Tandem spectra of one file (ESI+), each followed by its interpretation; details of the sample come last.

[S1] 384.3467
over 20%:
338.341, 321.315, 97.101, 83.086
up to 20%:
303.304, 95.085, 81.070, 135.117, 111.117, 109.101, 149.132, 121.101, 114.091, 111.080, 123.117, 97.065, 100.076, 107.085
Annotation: Likely formula C23H45NO3 ([M+H]+, ion C23H46NO3+). RT 5.8 min.
Candidates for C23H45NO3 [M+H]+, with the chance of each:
- 14% 23-amino-23-oxotricosanoic acid, NC(=O)CCCCCCCCCCCCCCCCCCCCCC(=O)O
- 86% not listed
Fragment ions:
- 338.341 C22H44NO+
- 321.315 C22H41O+
- 303.304 C22H39+
- 149.132 C11H17+
- 135.117 C10H15+
- 123.117 C9H15+
- 121.101 C9H13+
- 114.091 C6H12NO+
- 111.117 C8H15+
- 111.080 C7H11O+
- 109.101 C8H13+
- 107.085 C8H11+
- 100.076 C5H10NO+
- 97.101 C7H13+
- 97.065 C6H9O+
- 95.085 C7H11+
- 83.086 C6H11+
- 81.070 C6H9+

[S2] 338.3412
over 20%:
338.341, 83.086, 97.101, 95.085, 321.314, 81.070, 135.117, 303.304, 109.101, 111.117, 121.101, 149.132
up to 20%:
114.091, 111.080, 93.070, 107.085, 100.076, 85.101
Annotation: The ion is C22H44NO+. Likely class: Fatty Acyls. RT 5.6 min.
Fragment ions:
- 338.341 C22H44NO+ (precursor)
- 321.314 C22H41O+
- 303.304 C22H39+
- 149.132 C11H17+
- 135.117 C10H15+
- 121.101 C9H13+
- 114.091 C6H12NO+
- 111.117 C8H15+
- 111.080 C7H11O+
- 109.101 C8H13+
- 107.085 C8H11+
- 100.076 C5H10NO+
- 97.101 C7H13+
- 95.085 C7H11+
- 93.070 C7H9+
- 85.101 C6H13+
- 83.086 C6H11+
- 81.070 C6H9+

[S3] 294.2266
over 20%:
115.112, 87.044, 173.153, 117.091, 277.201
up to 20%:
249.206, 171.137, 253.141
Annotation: Likely formula C14H28O5 ([M+NH4]+, ion C14H32NO5+). RT 4.9 min.
Candidates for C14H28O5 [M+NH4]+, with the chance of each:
- 9% 2-[2-(2-butoxypropoxy)propoxy]propyl formate, CCCCOC(C)COC(C)COC(C)COC=O
- 7% CCCCOCC(C)OCC(C)OCC(C)OC=O (in silico)
- 3% CCCCOCCCOCCCOCCCOC=O (in silico)
- 3% 2-[2-(2-butan-2-yloxypropoxy)propoxy]propyl formate, CCC(C)OC(C)COC(C)COC(C)COC=O
- 78% not listed
Fragment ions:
- 277.201 C14H29O5+
- 249.206 C13H29O4+
- 173.153 C10H21O2+
- 117.091 C6H13O2+
- 115.112 C7H15O+
- 87.044 C4H7O2+

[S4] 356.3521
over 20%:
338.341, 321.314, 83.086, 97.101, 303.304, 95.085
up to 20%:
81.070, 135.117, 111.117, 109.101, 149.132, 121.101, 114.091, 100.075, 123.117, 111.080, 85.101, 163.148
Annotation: The ion is C22H46NO2+. Likely class: Fatty Acyls. RT 5.6 min.
Fragment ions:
- 338.341 C22H44NO+
- 321.314 C22H41O+
- 303.304 C22H39+
- 163.148 C12H19+
- 149.132 C11H17+
- 135.117 C10H15+
- 123.117 C9H15+
- 121.101 C9H13+
- 114.091 C6H12NO+
- 111.117 C8H15+
- 111.080 C7H11O+
- 109.101 C8H13+
- 100.075 C5H10NO+
- 97.101 C7H13+
- 95.085 C7H11+
- 85.101 C6H13+
- 83.086 C6H11+
- 81.070 C6H9+

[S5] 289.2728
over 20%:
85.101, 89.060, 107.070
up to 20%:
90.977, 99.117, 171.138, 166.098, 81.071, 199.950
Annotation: Likely formula C17H36O3 ([M+H]+, ion C17H37O3+). Likely class: Organooxygen compounds. RT 5.5 min.
Candidates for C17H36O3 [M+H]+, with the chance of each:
- 39% 2-(2-tridecoxyethoxy)ethanol, CCCCCCCCCCCCCOCCOCCO
- 4% 2-[2-(11-methyldodecoxy)ethoxy]ethanol, CC(C)CCCCCCCCCCOCCOCCO
- 3% CCC(C)CCCCCCCCCOCCOCCO (in silico)
- 54% not listed
Fragment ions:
- 107.070 C4H11O3+
- 99.117 C7H15+
- 85.101 C6H13+
- 81.071 C6H9+

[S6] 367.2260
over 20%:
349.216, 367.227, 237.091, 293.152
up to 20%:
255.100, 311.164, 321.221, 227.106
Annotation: The ion is C24H31O3+. RT 5.8 min.
Fragment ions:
- 367.227 C24H31O3+ (precursor)
- 349.216 C24H29O2+
- 321.221 C23H29O+
- 311.164 C20H23O3+
- 293.152 C20H21O2+
- 255.100 C16H15O3+
- 237.091 C16H13O2+
- 227.106 C15H15O2+

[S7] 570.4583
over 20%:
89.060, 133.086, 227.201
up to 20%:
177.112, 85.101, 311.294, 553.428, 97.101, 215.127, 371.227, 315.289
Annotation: Likely formula C29H60O9 ([M+NH4]+, ion C29H64NO9+). Likely class: Organooxygen compounds. RT 5.6 min.
Candidates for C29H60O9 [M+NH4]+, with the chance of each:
- 30% CCCCCCCCCCCCCOCCOCCOCCOCCOCCOCCOCCOCCO
- 7% CC(C)CCCCCCCCCCOCCOCCOCCOCCOCCOCCOCCOCCO
- 63% not listed
Fragment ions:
- 371.227 C16H35O9+
- 311.294 C20H39O2+
- 227.201 C14H27O2+
- 215.127 C11H19O4+
- 177.112 C8H17O4+
- 133.086 C6H13O3+
- 97.101 C7H13+
- 89.060 C4H9O2+
- 85.101 C6H13+

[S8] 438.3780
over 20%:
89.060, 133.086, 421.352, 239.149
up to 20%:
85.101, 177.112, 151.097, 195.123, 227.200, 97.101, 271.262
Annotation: Likely formula C23H48O6 ([M+NH4]+, ion C23H52NO6+). Likely class: Organooxygen compounds. RT 5.6 min.
Candidates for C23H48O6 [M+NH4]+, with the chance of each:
- 30% 2-[2-[2-[2-(2-tridecoxyethoxy)ethoxy]ethoxy]ethoxy]ethanol, CCCCCCCCCCCCCOCCOCCOCCOCCOCCO
- 70% not listed
Fragment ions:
- 421.352 C23H49O6+
- 239.149 C10H23O6+
- 227.200 C14H27O2+
- 195.123 C8H19O5+
- 151.097 C6H15O4+
- 97.101 C7H13+
- 85.101 C6H13+

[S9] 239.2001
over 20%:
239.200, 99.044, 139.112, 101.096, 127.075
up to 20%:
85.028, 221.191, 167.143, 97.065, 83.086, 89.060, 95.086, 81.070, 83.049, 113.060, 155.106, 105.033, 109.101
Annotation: The ion is C15H27O2+. RT 5.3 min.
Fragment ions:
- 239.200 C15H27O2+ (precursor)
- 221.191 C15H25O+
- 167.143 C11H19O+
- 155.106 C9H15O2+
- 139.112 C9H15O+
- 127.075 C7H11O2+
- 113.060 C6H9O2+
- 109.101 C8H13+
- 101.096 C6H13O+
- 99.044 C5H7O2+
- 97.065 C6H9O+
- 95.086 C7H11+
- 85.028 C4H5O2+
- 83.086 C6H11+
- 83.049 C5H7O+
- 81.070 C6H9+

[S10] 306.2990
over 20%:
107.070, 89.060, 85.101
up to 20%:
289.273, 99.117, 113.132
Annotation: Likely formula C17H36O3 ([M+NH4]+, ion C17H40NO3+). Likely class: Organooxygen compounds. RT 5.5 min.
Candidates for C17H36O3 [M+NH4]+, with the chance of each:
- 16% 2-(2-tridecoxyethoxy)ethanol, CCCCCCCCCCCCCOCCOCCO
- 8% 2-[2-(11-methyldodecoxy)ethoxy]ethanol, CC(C)CCCCCCCCCCOCCOCCO
- 3% CCC(C)CCCCCCCCCOCCOCCO (in silico)
- 73% not listed
Fragment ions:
- 289.273 C17H37O3+
- 113.132 C8H17+
- 107.070 C4H11O3+
- 99.117 C7H15+
- 85.101 C6H13+

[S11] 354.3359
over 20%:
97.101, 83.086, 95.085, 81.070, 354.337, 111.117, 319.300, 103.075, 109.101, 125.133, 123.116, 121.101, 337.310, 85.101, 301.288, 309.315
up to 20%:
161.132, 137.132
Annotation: The ion is C22H44NO2+. RT 5.7 min.
Fragment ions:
- 354.337 C22H44NO2+ (precursor)
- 337.310 C22H41O2+
- 319.300 C22H39O+
- 309.315 C21H41O+
- 301.288 C22H37+
- 161.132 C12H17+
- 137.132 C10H17+
- 125.133 C9H17+
- 123.116 C9H15+
- 121.101 C9H13+
- 111.117 C8H15+
- 109.101 C8H13+
- 103.075 C5H11O2+
- 97.101 C7H13+
- 95.085 C7H11+
- 85.101 C6H13+
- 83.086 C6H11+
- 81.070 C6H9+

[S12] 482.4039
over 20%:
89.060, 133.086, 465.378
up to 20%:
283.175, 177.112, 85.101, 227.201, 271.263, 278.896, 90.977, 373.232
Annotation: Likely formula C25H52O7 ([M+NH4]+, ion C25H56NO7+). Likely class: Organooxygen compounds. RT 5.6 min.
Candidates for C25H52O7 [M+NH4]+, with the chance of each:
- 30% CCCCCCCCCCCCCOCCOCCOCCOCCOCCOCCO
- 9% CC(C)CCCCCCCCCCOCCOCCOCCOCCOCCOCCO
- 61% not listed
Fragment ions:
- 465.378 C25H53O7+
- 283.175 C12H27O7+
- 227.201 C14H27O2+
- 85.101 C6H13+

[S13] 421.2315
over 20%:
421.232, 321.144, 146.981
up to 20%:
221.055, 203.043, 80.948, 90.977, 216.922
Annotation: Likely formula C18H39O7P ([M+Na]+, ion C18H39NaO7P+). Likely class: Organic phosphoric acids and derivatives. RT 5.3 min.
Candidates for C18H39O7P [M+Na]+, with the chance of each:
- 17% Tri(butoxyethyl)phosphate, CCCCOCCOP(=O)(OCCOCCCC)OCCOCCCC
- 83% not listed
Fragment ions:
- 421.232 C18H39NaO7P+ (precursor)
- 321.144 C12H27NaO6P+
- 221.055 C6H15NaO5P+
- 203.043 C6H13NaO4P+
- 146.981 C2H5NaO4P+

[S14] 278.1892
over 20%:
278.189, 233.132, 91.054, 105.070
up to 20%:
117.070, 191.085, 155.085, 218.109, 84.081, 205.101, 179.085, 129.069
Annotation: Putatively Amitriptyline (C20H23N, [M+H]+): CN(C)CCC=C1c2ccccc2CCc2ccccc21. Belongs to Dibenzocycloheptenes. RT 4.8 min.
Fragment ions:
- 278.189 C20H24N+ (precursor)
- 233.132 C18H17+
- 218.109 C17H14+•
- 205.101 C16H13+ from *C=C1c2ccccc2CCc2ccccc21
- 191.085 C15H11+
- 179.085 C14H11+
- 155.085 C12H11+
- 129.069 C10H9+
- 117.070 C9H9+
- 105.070 C8H9+
- 91.054 C7H7+ benzyl/tropylium
- 84.081 C5H10N+

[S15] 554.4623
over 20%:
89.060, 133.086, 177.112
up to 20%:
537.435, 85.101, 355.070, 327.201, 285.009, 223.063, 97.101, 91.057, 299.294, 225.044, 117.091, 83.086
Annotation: Likely formula C29H60O8 ([M+NH4]+, ion C29H64NO8+). Likely class: Organooxygen compounds. RT 5.8 min.
Candidates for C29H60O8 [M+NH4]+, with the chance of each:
- 48% CCCCCCCCCCCCCCCOCCOCCOCCOCCOCCOCCOCCO
- 52% not listed
Fragment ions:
- 537.435 C29H61O8+
- 327.201 C14H31O8+
- 299.294 C19H39O2+
- 117.091 C6H13O2+
- 97.101 C7H13+
- 85.101 C6H13+
- 83.086 C6H11+

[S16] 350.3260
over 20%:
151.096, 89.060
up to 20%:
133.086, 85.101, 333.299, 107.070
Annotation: Likely formula C19H40O4 ([M+NH4]+, ion C19H44NO4+). Likely class: Organooxygen compounds. RT 5.6 min.
Candidates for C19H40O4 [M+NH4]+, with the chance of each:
- 50% 2-[2-(2-tridecoxyethoxy)ethoxy]ethanol, CCCCCCCCCCCCCOCCOCCOCCO
- 9% 2-[2-(2-tridecan-2-yloxyethoxy)ethoxy]ethanol, CCCCCCCCCCCC(C)OCCOCCOCCO
- 41% not listed
Fragment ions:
- 333.299 C19H41O4+
- 151.096 C6H15O4+
- 107.070 C4H11O3+
- 85.101 C6H13+

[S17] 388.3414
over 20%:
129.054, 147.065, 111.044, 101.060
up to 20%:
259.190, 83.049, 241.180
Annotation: The ion is C22H46NO4+. Likely class: Fatty Acyls. RT 5.9 min.
Fragment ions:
- 259.190 C14H27O4+
- 147.065 C6H11O4+
- 129.054 C6H9O3+
- 111.044 C6H7O2+
- 101.060 C5H9O2+
- 83.049 C5H7O+

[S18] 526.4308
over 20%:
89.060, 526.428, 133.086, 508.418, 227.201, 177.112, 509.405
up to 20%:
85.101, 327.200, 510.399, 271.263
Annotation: The ion is C27H60NO8+. Likely class: Organooxygen compounds. RT 5.6 min.
Fragment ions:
- 526.428 C27H60NO8+ (precursor)
- 510.399 C26H56NO8+
- 509.405 C27H57O8+
- 508.418 C27H58NO7+
- 327.200 C14H31O8+
- 271.263 C17H35O2+
- 227.201 C14H27O2+
- 85.101 C6H13+

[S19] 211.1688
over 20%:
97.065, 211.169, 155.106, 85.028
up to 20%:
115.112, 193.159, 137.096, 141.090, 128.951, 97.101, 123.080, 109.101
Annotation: The ion is C13H23O2+. RT 4.9 min.
Fragment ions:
- 211.169 C13H23O2+ (precursor)
- 193.159 C13H21O+
- 155.106 C9H15O2+
- 141.090 C8H13O2+
- 137.096 C9H13O+
- 123.080 C8H11O+
- 115.112 C7H15O+
- 109.101 C8H13+
- 97.101 C7H13+
- 97.065 C6H9O+
- 85.028 C4H5O2+

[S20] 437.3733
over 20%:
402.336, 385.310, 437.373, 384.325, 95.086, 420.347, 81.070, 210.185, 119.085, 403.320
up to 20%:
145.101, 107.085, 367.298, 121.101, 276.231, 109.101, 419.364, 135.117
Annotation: C26H49N2O3+ fits the precursor and fragments; [M+H]+ of C26H48N2O3. Structure not assigned. RT 5.2 min.
Fragment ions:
- 437.373 C26H49N2O3+ (precursor)
- 420.347 C26H46NO3+
- 419.364 C26H47N2O2+
- 402.336 C26H44NO2+
- 384.325 C26H42NO+
- 276.231 C18H30NO+
- 210.185 C13H24NO+
- 145.101 C11H13+
- 135.117 C10H15+
- 121.101 C9H13+
- 119.085 C9H11+
- 109.101 C8H13+
- 107.085 C8H11+
- 95.086 C7H11+
- 81.070 C6H9+

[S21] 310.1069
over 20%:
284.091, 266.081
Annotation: Tentative composition C18H16NO4+. RT 4.8 min.
Fragment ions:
- 284.091 C16H14NO4+
- 266.081 C16H12NO3+

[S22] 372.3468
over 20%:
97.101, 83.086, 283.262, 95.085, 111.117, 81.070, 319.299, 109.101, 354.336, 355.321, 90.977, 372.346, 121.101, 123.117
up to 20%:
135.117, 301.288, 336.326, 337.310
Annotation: The ion is C22H46NO3+. RT 5.3 min.
Fragment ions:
- 372.346 C22H46NO3+ (precursor)
- 355.321 C22H43O3+
- 354.336 C22H44NO2+
- 337.310 C22H41O2+
- 336.326 C22H42NO+
- 319.299 C22H39O+
- 301.288 C22H37+
- 283.262 C18H35O2+
- 135.117 C10H15+
- 123.117 C9H15+
- 121.101 C9H13+
- 111.117 C8H15+
- 109.101 C8H13+
- 97.101 C7H13+
- 95.085 C7H11+
- 83.086 C6H11+
- 81.070 C6H9+

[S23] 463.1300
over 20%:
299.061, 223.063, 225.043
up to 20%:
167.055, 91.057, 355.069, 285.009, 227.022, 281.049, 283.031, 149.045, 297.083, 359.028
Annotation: The ion is C23H22F3N2O3S+. RT 5.5 min.
Fragment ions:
- 359.028 C17H9F2N2O3S+
- 299.061 C16H13NO3S+•
- 91.057 C4H11S+

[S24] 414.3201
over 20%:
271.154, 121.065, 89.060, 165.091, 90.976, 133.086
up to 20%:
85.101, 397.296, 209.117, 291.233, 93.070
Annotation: The ion is C23H44NO5+. RT 5.4 min.
Fragment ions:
- 397.296 C23H41O5+
- 271.154 C14H23O5+
- 209.117 C12H17O3+
- 165.091 C10H13O2+
- 121.065 C8H9O+
- 93.070 C7H9+
- 85.101 C6H13+

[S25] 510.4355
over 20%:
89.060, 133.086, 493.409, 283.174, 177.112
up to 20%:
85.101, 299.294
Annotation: Likely formula C27H56O7 ([M+NH4]+, ion C27H60NO7+). Likely class: Organooxygen compounds. RT 5.8 min.
Candidates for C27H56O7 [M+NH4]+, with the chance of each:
- 50% CCCCCCCCCCCCCCCOCCOCCOCCOCCOCCOCCO
- 50% not listed
Fragment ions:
- 493.409 C27H57O7+
- 283.174 C12H27O7+
- 85.101 C6H13+

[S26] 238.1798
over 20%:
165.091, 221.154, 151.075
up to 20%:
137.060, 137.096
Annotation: The ion is C14H24NO2+. RT 5.1 min.
Fragment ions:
- 221.154 C14H21O2+
- 165.091 C10H13O2+
- 151.075 C9H11O2+
- 137.096 C9H13O+
- 137.060 C8H9O2+

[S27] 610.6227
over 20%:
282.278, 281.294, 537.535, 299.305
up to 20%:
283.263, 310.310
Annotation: The ion is C38H80N3O2+. This ion alone may not settle the call. RT 6.1 min.
Fragment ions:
- 537.535 C34H69N2O2+
- 310.310 C20H40NO+
- 299.305 C18H39N2O+
- 283.263 C18H35O2+
- 282.278 C18H36NO+
- 281.294 C18H37N2+

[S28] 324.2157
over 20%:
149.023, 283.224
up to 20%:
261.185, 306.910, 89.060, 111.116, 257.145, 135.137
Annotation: The ion is C18H30NO4+. Likely class: Benzene and substituted derivatives. RT 5.4 min.
Fragment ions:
- 261.185 C17H25O2+
- 149.023 C8H5O3+
- 111.116 C8H15+

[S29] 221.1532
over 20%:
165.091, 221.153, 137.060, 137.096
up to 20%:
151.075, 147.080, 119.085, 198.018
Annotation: The ion is C14H21O2+. May be an in-source fragment of S26. RT 5.1 min.
Fragment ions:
- 221.153 C14H21O2+ (precursor)
- 165.091 C10H13O2+
- 151.075 C9H11O2+
- 147.080 C10H11O+
- 137.096 C9H13O+
- 137.060 C8H9O2+
- 119.085 C9H11+

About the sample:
Acquired on: Q Exactive
This injection: run type: pooled QC
Study: Fungal Siderophores
